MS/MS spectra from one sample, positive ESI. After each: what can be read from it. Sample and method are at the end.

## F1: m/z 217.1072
strong (> 33 %): m/z 111.0444 [C6H7O2+], 155.0703 [C8H11O3+ (C2H6O2 lost)], 173.0809 [C8H13O4+ (C2H4O lost)], 217.1071 [C10H17O5+ (precursor)]
medium (8–33 %): m/z 83.0497 [C5H7O+], 89.0602 [C4H9O2+], 101.0601 [C5H9O2+], 129.0548 [C6H9O3+ (C4H8O2 lost)], 199.0965 [C10H15O4+ (H2O lost)]
weak (≤ 8 %): m/z 83.0861, 85.0654, 89.0238, 113.0600, 127.0756 [C7H11O2+ (C3H6O3 lost)]
Which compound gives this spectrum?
Ion formula C10H17O5+; adduct and structure open. (p = 0.99). Retention time: 276 s.

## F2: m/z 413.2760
strong (> 33 %): m/z 229.1548 [C11H21N2O3+]
medium (8–33 %): m/z 86.0970 [C5H12N+], 157.1338 [C8H17N2O+]
weak (≤ 8 %): m/z 116.0710, 120.0809, 183.1491, 185.1286 [C9H17N2O2+]
What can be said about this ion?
C20H37N4O5+; most likely C20H36N4O5 as [M+H]+. No structure assigned. Class: Polypeptides. (p = 0.98). Retention time: 281 s.

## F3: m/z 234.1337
strong (> 33 %): m/z 173.0810 [C8H13O4+ (C2H7NO lost)], 217.1072 [C10H17O5+ (NH3 lost)]
medium (8–33 %): m/z 111.0445 [C6H7O2+], 155.0704 [C8H11O3+ (C2H9NO2 lost)]
weak (≤ 8 %): m/z 83.0497, 89.0603, 101.0603, 129.0548 [C6H9O3+], 199.0965 [C10H15O4+ (H2O + NH3 lost)]
What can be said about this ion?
Ion formula C10H20NO5+; adduct and structure open. (p = 1.00). Retention time: 279 s.

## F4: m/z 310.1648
strong (> 33 %): m/z 128.0709 [C6H10NO2+]
medium (8–33 %): m/z 100.0763 [C5H10NO+], 187.0967 [C9H15O4+], 251.0593, 275.1490, 310.1653 [C16H24NO5+ (precursor)]
weak (≤ 8 %): m/z 121.0650 [C8H9O+], 125.0598, 131.0703 [C6H11O3+], 163.0752, 169.0863, 195.1019 [C11H15O3+], 241.0750, 269.0704
What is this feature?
Ion formula C16H24NO5+; adduct and structure open. Class: Carboxylic acids and derivatives. (p = 0.99). Retention time: 277 s.

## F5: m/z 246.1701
strong (> 33 %): m/z 101.0602 [C5H9O2+], 109.1016 [C8H13+], 147.1170 [C11H15+ (CH9NO4 lost)], 151.1120 [C10H15O+ (C2H9NO3 lost)], 155.1067 [C9H15O2+ (C3H9NO2 lost)], 172.1334 [C9H18NO2+ (C3H6O2 lost)], 173.1174 [C9H17O3+ (C3H7NO lost)], 193.1225 [C12H17O2+ (2 H2O + NH3 lost)], 211.1330 [C12H19O3+ (H2O + NH3 lost)], 229.1435 [C12H21O4+ (NH3 lost)]
medium (8–33 %): m/z 119.0859 [C9H11+], 139.1119 [C9H15O+], 154.1228 [C9H16NO+ (C3H8O3 lost)], 156.1385 [C9H18NO+ (C3H6O3 lost)]
What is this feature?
Ion formula C12H24NO4+; adduct and structure open. (p = 1.00). Retention time: 278 s.

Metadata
Source: Pseudo-nitzschia australis
Instrument: Q Exactive
Material: cell extract
Method: Q Exactive, positive mode, top5 DDA
Extract: 20% methanol
Dataset: Pseudonitzschia Cell Extracts 191228
Repository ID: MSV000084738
